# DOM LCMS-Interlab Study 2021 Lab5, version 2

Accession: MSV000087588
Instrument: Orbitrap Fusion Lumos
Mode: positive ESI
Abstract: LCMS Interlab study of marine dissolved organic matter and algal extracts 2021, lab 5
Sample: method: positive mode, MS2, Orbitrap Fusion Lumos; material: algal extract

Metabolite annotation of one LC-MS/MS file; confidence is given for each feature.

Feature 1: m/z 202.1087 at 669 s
strong (>30%): 161.0821 [C8H9N4+ (C2H3N lost)] 179.0926 202.1086 [C10H12N5+ (precursor)]
medium (5-30%): 79.0289 [C4H3N2+ (C6H9N3 lost)] 93.0446 [C5H5N2+ (C5H7N3 lost)] 120.0555 [C6H6N3+ (C4H6N2 lost)] 121.0633 134.0712 [C7H8N3+ (C3H4N2 lost)]
weak (<5%): 68.0493 [C4H6N+ (C6H6N4 lost)] 95.0602 96.0442 119.0603 162.0899 173.0821
Call: Ion formula C10H12N5+; adduct and structure open. Confidence 1.00.

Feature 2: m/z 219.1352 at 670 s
strong (>30%): 137.0819 [C6H9N4+ (C4H6N2 lost)] 161.0819 [C8H9N4+ (C2H6N2 lost)] 178.1084 [C8H12N5+ (C2H3N lost)]
medium (5-30%): 95.0601 [C5H7N2+ (C5H8N4 lost)] 96.0553 [C4H6N3+ (C6H9N3 lost)] 120.0554 [C6H6N3+ (C4H9N3 lost)] 179.0924 202.1084 [C10H12N5+ (NH3 lost)] 219.1351 [C10H15N6+ (precursor)]
weak (<5%): 69.0445 [C3H5N2+ (C7H10N4 lost)] 93.0697 110.0710 [C5H8N3+ (C5H7N3 lost)] 121.1008 155.0926
Call: Ion formula C10H15N6+; adduct and structure open. Confidence 1.00.

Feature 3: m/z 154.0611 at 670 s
strong (>30%): 58.0286 [C2H4NO+ (C4H4N2O lost)] 71.0601 [C3H7N2+ (C3HNO2 lost)] 85.0393 [C3H5N2O+ (C3H3NO lost)] 112.0867 113.0342 [C4H5N2O2+ (C2H3N lost)] 154.0609 [C6H8N3O2+ (precursor)]
medium (5-30%): 72.0440 [C3H6NO+ (C3H2N2O lost)] 95.0601 [C5H7N2+ (CHNO2 lost)] 111.0743 111.0914 112.0503 [C4H6N3O+ (C2H2O lost)] 113.0819 127.0500 [C5H7N2O2+ (HCN lost)] 136.0867
Call: Ion formula C6H8N3O2+; adduct and structure open. Confidence 0.98.

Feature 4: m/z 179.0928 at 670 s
strong (>30%): 95.0601 [C5H7N2+ (C3H4N2O lost)] 137.0820 [C6H9N4+ (C2H2O lost)]
medium (5-30%): 68.0492 [C4H6N+ (C4H5N3O lost)] 69.0445 [C3H5N2+ (C5H6N2O lost)] 81.0444 [C4H5N2+ (C4H6N2O lost)] 96.0553 [C4H6N3+ (C4H5NO lost)] 110.0711 [C5H8N3+ (C3H3NO lost)] 120.0554 [C6H6N3+ (C2H5NO lost)] 161.0821 [C8H9N4+ (H2O lost)] 179.0926 [C8H11N4O+ (precursor)]
weak (<5%): 97.0394 [C4H5N2O+ (C4H6N2 lost)] 111.0551 122.0711 138.0660 [C6H8N3O+ (C2H3N lost)]
Call: Ion formula C8H11N4O+; adduct and structure open. Confidence 1.00.

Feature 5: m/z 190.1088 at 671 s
strong (>30%): 67.0288 [C3H3N2+ (C6H9N3 lost)] 149.0819 [C7H9N4+ (C2H3N lost)]
medium (5-30%): 80.0491 [C5H6N+ (C4H6N4 lost)] 91.0288 [C5H3N2+ (C4H9N3 lost)] 108.0553 [C5H6N3+ (C4H6N2 lost)] 122.0710 [C6H8N3+ (C3H4N2 lost)] 132.0554 [C7H6N3+ (C2H6N2 lost)] 148.0866 [C8H10N3+ (CH2N2 lost)] 173.0819 [C9H9N4+ (NH3 lost)] 190.1084 [C9H12N5+ (precursor)]
weak (<5%): 81.0444 [C4H5N2+ (C5H7N3 lost)] 107.0602 [C6H7N2+ (C3H5N3 lost)] 149.0231 163.0975
Call: Ion formula C9H12N5+; adduct and structure open. Confidence 0.99.

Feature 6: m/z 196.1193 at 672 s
strong (>30%): 113.0819 [C4H9N4+ (C4H5NO lost)] 137.0821 [C6H9N4+ (C2H5NO lost)] 155.0927 [C6H11N4O+ (C2H3N lost)] 179.0926 [C8H11N4O+ (NH3 lost)]
medium (5-30%): 71.0601 [C3H7N2+ (C5H7N3O lost)] 95.0601 [C5H7N2+ (C3H7N3O lost)] 96.0554 [C4H6N3+ (C4H8N2O lost)] 154.1086 [C6H12N5+ (C2H2O lost)] 155.1122 161.0821 [C8H9N4+ (H2O + NH3 lost)] 178.1086 [C8H12N5+ (H2O lost)] 196.1193 [C8H14N5O+ (precursor)]
weak (<5%): 72.0441 [C3H6NO+ (C5H8N4 lost)] 179.1121
Call: Ion formula C8H14N5O+; adduct and structure open. Confidence 0.99.

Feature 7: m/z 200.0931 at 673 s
strong (>30%): 66.0336 [C4H4N+ (C6H6N4 lost)] 118.0397 [C6H4N3+ (C4H6N2 lost)] 136.0503 159.0663 [C8H7N4+ (C2H3N lost)] 200.0928 [C10H10N5+ (precursor)]
medium (5-30%): 56.0494 [C3H6N+ (C7H4N4 lost)] 109.0394 132.0554 [C7H6N3+ (C3H4N2 lost)] 133.0633 [C7H7N3+•] 160.0741 [C8H8N4+•] 173.0820 [C9H9N4+ (HCN lost)]
weak (<5%): 77.0132 [C4HN2+ (C6H9N3 lost)] 120.0553 177.0768
Call: Ion formula C10H10N5+; adduct and structure open. Confidence 1.00.

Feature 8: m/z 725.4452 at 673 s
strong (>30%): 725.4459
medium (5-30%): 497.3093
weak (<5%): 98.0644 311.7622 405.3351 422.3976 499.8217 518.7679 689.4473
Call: Unknown.

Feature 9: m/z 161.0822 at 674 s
strong (>30%): 79.0288 [C4H3N2+ (C4H6N2 lost)] 93.0445 [C5H5N2+ (C3H4N2 lost)] 120.0554 [C6H6N3+ (C2H3N lost)] 121.0632 [C6H7N3+•] 161.0821 [C8H9N4+ (precursor)]
medium (5-30%): 52.0181 [C3H2N+ (C5H7N3 lost)] 54.0337 [C3H4N+ (C5H5N3 lost)] 66.0336 [C4H4N+ (C4H5N3 lost)] 67.0288 [C3H3N2+ (C5H6N2 lost)] 68.0492 [C4H6N+ (C4H3N3 lost)] 81.0444 [C4H5N2+ (C4H4N2 lost)] 107.0602 [C6H7N2+ (C2H2N2 lost)] 134.0711 [C7H8N3+ (HCN lost)] 138.0660
Call: Ion formula C8H9N4+; adduct and structure open. Confidence 1.00.

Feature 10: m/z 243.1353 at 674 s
strong (>30%): 161.0819 [C8H9N4+ (C4H6N2 lost)] 179.0924 202.1083 [C10H12N5+ (C2H3N lost)] 220.1189
medium (5-30%): 120.0554 [C6H6N3+ (C6H9N3 lost)] 243.1352 [C12H15N6+ (precursor)]
weak (<5%): 93.0445 134.0710
Call: Ion formula C12H15N6+; adduct and structure open. Another ion of the same compound would help confirm this. Confidence 0.98.

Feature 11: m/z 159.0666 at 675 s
strong (>30%): 66.0336 [C4H4N+ (C4H3N3 lost)] 118.0397 [C6H4N3+ (C2H3N lost)] 159.0664 [C8H7N4+ (precursor)]
medium (5-30%): 56.0493 67.0288 [C3H3N2+ (C5H4N2 lost)] 77.0131 [C4HN2+ (C4H6N2 lost)] 91.0288 [C5H3N2+ (C3H4N2 lost)] 132.0554 [C7H6N3+ (HCN lost)] 136.0504
weak (<5%): 91.0540 105.0445 107.0600 109.0395 131.0854
Call: Ion formula C8H7N4+; adduct and structure open. Confidence 0.94.

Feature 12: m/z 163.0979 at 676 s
strong (>30%): 54.0337 [C3H4N+ (C5H7N3 lost)] 81.0444 [C4H5N2+ (C4H6N2 lost)] 122.0710 [C6H8N3+ (C2H3N lost)] 163.0977 [C8H11N4+ (precursor)]
medium (5-30%): 82.0522 95.0601 [C5H7N2+ (C3H4N2 lost)] 97.0757 [C5H9N2+ (C3H2N2 lost)] 123.0789 136.0867 [C7H10N3+ (HCN lost)] 140.0816
weak (<5%): 68.0492 79.0288 121.0757
Call: Ion formula C8H11N4+; adduct and structure open. Confidence 1.00.

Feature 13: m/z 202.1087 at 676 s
strong (>30%): 161.0820 [C8H9N4+ (C2H3N lost)] 202.1084 [C10H12N5+ (precursor)]
medium (5-30%): 79.0289 [C4H3N2+ (C6H9N3 lost)] 93.0446 [C5H5N2+ (C5H7N3 lost)] 120.0555 [C6H6N3+ (C4H6N2 lost)] 121.0633 134.0712 [C7H8N3+ (C3H4N2 lost)] 179.0925
weak (<5%): 68.0494 [C4H6N+ (C6H6N4 lost)] 95.0602 96.0442 119.0602 132.0555 162.0898
Call: Ion formula C10H12N5+; adduct and structure open. Confidence 0.99.

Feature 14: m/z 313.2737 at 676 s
strong (>30%): 71.0852 [C5H11+] 313.2733 [C19H37O3+ (precursor)]
medium (5-30%): 67.0539 [C5H7+] 69.0695 [C5H9+] 81.0695 [C6H9+] 83.0851 [C6H11+] 85.1008 [C6H13+] 95.0851 [C7H11+] 97.1008 [C7H13+] 109.1008 [C8H13+] 257.2470 [C16H33O2+ (C3H4O lost)]
weak (<5%): 89.0593 123.1164 [C9H15+ (C10H22O3 lost)] 239.2366 [C16H31O+ (C3H6O2 lost)]
Call: Ion formula C19H37O3+; adduct and structure open. Class: Glycerolipids. Confidence 1.00.

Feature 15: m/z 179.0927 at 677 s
strong (>30%): 95.0601 [C5H7N2+ (C3H4N2O lost)] 137.0820 [C6H9N4+ (C2H2O lost)]
medium (5-30%): 68.0492 [C4H6N+ (C4H5N3O lost)] 69.0444 [C3H5N2+ (C5H6N2O lost)] 81.0444 [C4H5N2+ (C4H6N2O lost)] 96.0553 [C4H6N3+ (C4H5NO lost)] 110.0710 [C5H8N3+ (C3H3NO lost)] 120.0554 [C6H6N3+ (C2H5NO lost)] 161.0821 [C8H9N4+ (H2O lost)] 179.0926 [C8H11N4O+ (precursor)]
weak (<5%): 54.0336 97.0393 [C4H5N2O+ (C4H6N2 lost)] 138.0661 [C6H8N3O+ (C2H3N lost)] 162.0855
Call: Ion formula C8H11N4O+; adduct and structure open. Confidence 1.00.

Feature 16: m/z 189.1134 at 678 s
strong (>30%): 66.0336 [C4H4N+ (C6H9N3 lost)] 107.0601 [C6H7N2+ (C4H6N2 lost)] 148.0867 [C8H10N3+ (C2H3N lost)] 189.1133 [C10H13N4+ (precursor)]
weak (<5%): 80.0492 90.0210 105.0696 119.0852 120.0554 121.0759 131.0476 133.1010 147.0796 149.0947
Call: Ion formula C10H13N4+; adduct and structure open. Confidence 1.00.

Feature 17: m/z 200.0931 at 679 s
strong (>30%): 66.0337 [C4H4N+ (C6H6N4 lost)] 118.0397 [C6H4N3+ (C4H6N2 lost)] 136.0504 159.0664 [C8H7N4+ (C2H3N lost)] 160.0742 [C8H8N4+•] 200.0929 [C10H10N5+ (precursor)]
medium (5-30%): 56.0494 [C3H6N+ (C7H4N4 lost)] 109.0395 132.0555 [C7H6N3+ (C3H4N2 lost)] 133.0633 [C7H7N3+•] 173.0820 [C9H9N4+ (HCN lost)]
weak (<5%): 77.0132 [C4HN2+ (C6H9N3 lost)] 105.0446 120.0554
Call: Ion formula C10H10N5+; adduct and structure open. Confidence 1.00.

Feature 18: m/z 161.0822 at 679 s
strong (>30%): 79.0288 [C4H3N2+ (C4H6N2 lost)] 93.0445 [C5H5N2+ (C3H4N2 lost)] 120.0554 [C6H6N3+ (C2H3N lost)] 121.0632 [C6H7N3+•] 161.0821 [C8H9N4+ (precursor)]
medium (5-30%): 52.0181 [C3H2N+ (C5H7N3 lost)] 54.0337 [C3H4N+ (C5H5N3 lost)] 66.0336 [C4H4N+ (C4H5N3 lost)] 67.0288 [C3H3N2+ (C5H6N2 lost)] 68.0492 [C4H6N+ (C4H3N3 lost)] 96.0441 107.0602 [C6H7N2+ (C2H2N2 lost)] 134.0711 [C7H8N3+ (HCN lost)] 138.0660
Call: Ion formula C8H9N4+; adduct and structure open. Confidence 1.00.

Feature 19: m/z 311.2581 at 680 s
strong (>30%): 69.0696 [C5H9+] 81.0696 [C6H9+] 95.0852 [C7H11+] 311.2578 [C19H35O3+ (precursor)]
medium (5-30%): 67.0540 [C5H7+] 71.0852 [C5H11+] 83.0852 [C6H11+] 93.0696 [C7H9+] 97.1008 [C7H13+] 107.0853 [C8H11+] 109.1009 [C8H13+] 121.1008 [C9H13+ (C10H22O3 lost)] 135.1166 [C10H15+ (C9H20O3 lost)] 279.2316 [C18H31O2+ (CH4O lost)]
Call: Ion formula C19H35O3+; adduct and structure open. Class: Fatty Acyls. Confidence 1.00.

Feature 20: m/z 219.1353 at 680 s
strong (>30%): 137.0820 [C6H9N4+ (C4H6N2 lost)] 161.0819 [C8H9N4+ (C2H6N2 lost)] 178.1084 [C8H12N5+ (C2H3N lost)]
medium (5-30%): 69.0445 [C3H5N2+ (C7H10N4 lost)] 95.0601 [C5H7N2+ (C5H8N4 lost)] 96.0553 [C4H6N3+ (C6H9N3 lost)] 110.0709 [C5H8N3+ (C5H7N3 lost)] 120.0554 [C6H6N3+ (C4H9N3 lost)] 202.1084 [C10H12N5+ (NH3 lost)] 219.1353 [C10H15N6+ (precursor)]
weak (<5%): 68.0492 136.0867 [C7H10N3+ (C3H5N3 lost)] 151.0979 179.0925
Call: Ion formula C10H15N6+; adduct and structure open. Confidence 1.00.

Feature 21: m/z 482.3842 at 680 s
strong (>30%): 170.1172 [C9H16NO2+] 482.3832 [C28H52NO5+ (precursor)]
medium (5-30%): 97.1008 [C7H13+] 107.0853 [C8H11+] 125.0958 [C8H13O+] 135.0801 [C9H11O+] 142.1224 [C8H16NO+] 152.1066 [C9H14NO+] 153.0907 [C9H13O2+] 188.1277 [C9H18NO3+]
weak (<5%): 71.0853 83.0853 95.0852 124.1118 [C8H14N+]
Call: Ion formula C28H52NO5+; adduct and structure open. Another ion of the same compound would help confirm this. Confidence 0.90.

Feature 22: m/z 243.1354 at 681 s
strong (>30%): 161.0819 [C8H9N4+ (C4H6N2 lost)] 202.1084 [C10H12N5+ (C2H3N lost)] 220.1189
medium (5-30%): 120.0554 [C6H6N3+ (C6H9N3 lost)] 179.0925 243.1352 [C12H15N6+ (precursor)]
weak (<5%): 121.0633 134.0710
Call: Ion formula C12H15N6+; adduct and structure open. Another ion of the same compound would help confirm this. Confidence 0.97.

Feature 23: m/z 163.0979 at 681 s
strong (>30%): 54.0337 [C3H4N+ (C5H7N3 lost)] 81.0445 [C4H5N2+ (C4H6N2 lost)] 122.0711 [C6H8N3+ (C2H3N lost)] 140.0816 163.0977 [C8H11N4+ (precursor)]
medium (5-30%): 82.0523 95.0601 [C5H7N2+ (C3H4N2 lost)] 97.0758 [C5H9N2+ (C3H2N2 lost)] 123.0789 [C6H9N3+•] 136.0868 [C7H10N3+ (HCN lost)]
weak (<5%): 68.0492 79.0288 [C4H3N2+ (C4H8N2 lost)] 105.0445 121.0758
Call: Ion formula C8H11N4+; adduct and structure open. Confidence 1.00.

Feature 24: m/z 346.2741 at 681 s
strong (>30%): 300.2682 [C21H34N+ (CH2O2 lost)] 328.2631 [C22H34NO+ (H2O lost)] 346.2738 [C22H36NO2+ (precursor)]
medium (5-30%): 310.2528 [C22H32N+ (2 H2O lost)]
Call: Ion formula C22H36NO2+; adduct and structure open. Confidence 1.00.

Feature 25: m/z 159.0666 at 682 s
strong (>30%): 66.0336 [C4H4N+ (C4H3N3 lost)] 118.0397 [C6H4N3+ (C2H3N lost)] 159.0664 [C8H7N4+ (precursor)]
medium (5-30%): 56.0493 67.0288 [C3H3N2+ (C5H4N2 lost)] 77.0131 [C4HN2+ (C4H6N2 lost)] 132.0554 [C7H6N3+ (HCN lost)] 136.0504
weak (<5%): 91.0288 [C5H3N2+ (C3H4N2 lost)] 105.0446 107.0601 109.0394 131.0854 144.0932
Call: Ion formula C8H7N4+; adduct and structure open. Confidence 0.94.

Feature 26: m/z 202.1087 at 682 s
strong (>30%): 120.0554 [C6H6N3+ (C4H6N2 lost)] 161.0820 [C8H9N4+ (C2H3N lost)] 179.0925 202.1084 [C10H12N5+ (precursor)]
medium (5-30%): 68.0493 [C4H6N+ (C6H6N4 lost)] 79.0289 [C4H3N2+ (C6H9N3 lost)] 93.0446 [C5H5N2+ (C5H7N3 lost)] 121.0632 [C6H7N3+•] 134.0712 [C7H8N3+ (C3H4N2 lost)]
weak (<5%): 95.0602 [C5H7N2+ (C5H5N3 lost)] 119.0602 [C7H7N2+ (C3H5N3 lost)] 162.0898 173.0820 175.0975
Call: Ion formula C10H12N5+; adduct and structure open. Confidence 0.99.

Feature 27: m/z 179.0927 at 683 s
strong (>30%): 95.0601 [C5H7N2+ (C3H4N2O lost)] 137.0820 [C6H9N4+ (C2H2O lost)]
medium (5-30%): 68.0492 [C4H6N+ (C4H5N3O lost)] 69.0445 [C3H5N2+ (C5H6N2O lost)] 81.0444 [C4H5N2+ (C4H6N2O lost)] 96.0553 [C4H6N3+ (C4H5NO lost)] 110.0711 [C5H8N3+ (C3H3NO lost)] 120.0554 [C6H6N3+ (C2H5NO lost)] 138.0660 [C6H8N3O+ (C2H3N lost)] 161.0820 [C8H9N4+ (H2O lost)] 179.0926 [C8H11N4O+ (precursor)]
weak (<5%): 97.0393 [C4H5N2O+ (C4H6N2 lost)] 111.0551 162.0853
Call: Ion formula C8H11N4O+; adduct and structure open. Confidence 1.00.

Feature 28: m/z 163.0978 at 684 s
strong (>30%): 54.0337 [C3H4N+ (C5H7N3 lost)] 55.0289 [C2H3N2+ (C6H8N2 lost)] 81.0444 [C4H5N2+ (C4H6N2 lost)] 82.0397 [C3H4N3+ (C5H7N lost)] 82.0522 106.0523 [C6H6N2+•] 122.0710 [C6H8N3+ (C2H3N lost)] 123.0663 [C5H7N4+ (C3H4 lost)] 123.0743 123.0789 [C6H9N3+•] 147.0788 [C8H9N3+•]
medium (5-30%): 55.0370 96.0553 [C4H6N3+ (C4H5N lost)] 147.0662 [C7H7N4+ (CH4 lost)]
Call: Ion formula C8H11N4+; adduct and structure open. Confidence 0.96.

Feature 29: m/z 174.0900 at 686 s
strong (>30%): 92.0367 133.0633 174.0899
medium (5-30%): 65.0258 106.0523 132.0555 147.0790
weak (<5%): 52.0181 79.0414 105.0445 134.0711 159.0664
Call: No confident match or formula.

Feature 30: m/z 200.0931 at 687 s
strong (>30%): 66.0337 [C4H4N+ (C6H6N4 lost)] 118.0398 [C6H4N3+ (C4H6N2 lost)] 136.0504 159.0664 [C8H7N4+ (C2H3N lost)]
medium (5-30%): 56.0494 [C3H6N+ (C7H4N4 lost)] 77.0133 [C4HN2+ (C6H9N3 lost)] 109.0395 132.0556 [C7H6N3+ (C3H4N2 lost)] 133.0633 [C7H7N3+•] 160.0742 [C8H8N4+•] 173.0820 [C9H9N4+ (HCN lost)] 200.0928 [C10H10N5+ (precursor)]
weak (<5%): 120.0555 177.0769
Call: Ion formula C10H10N5+; adduct and structure open. Confidence 1.00.
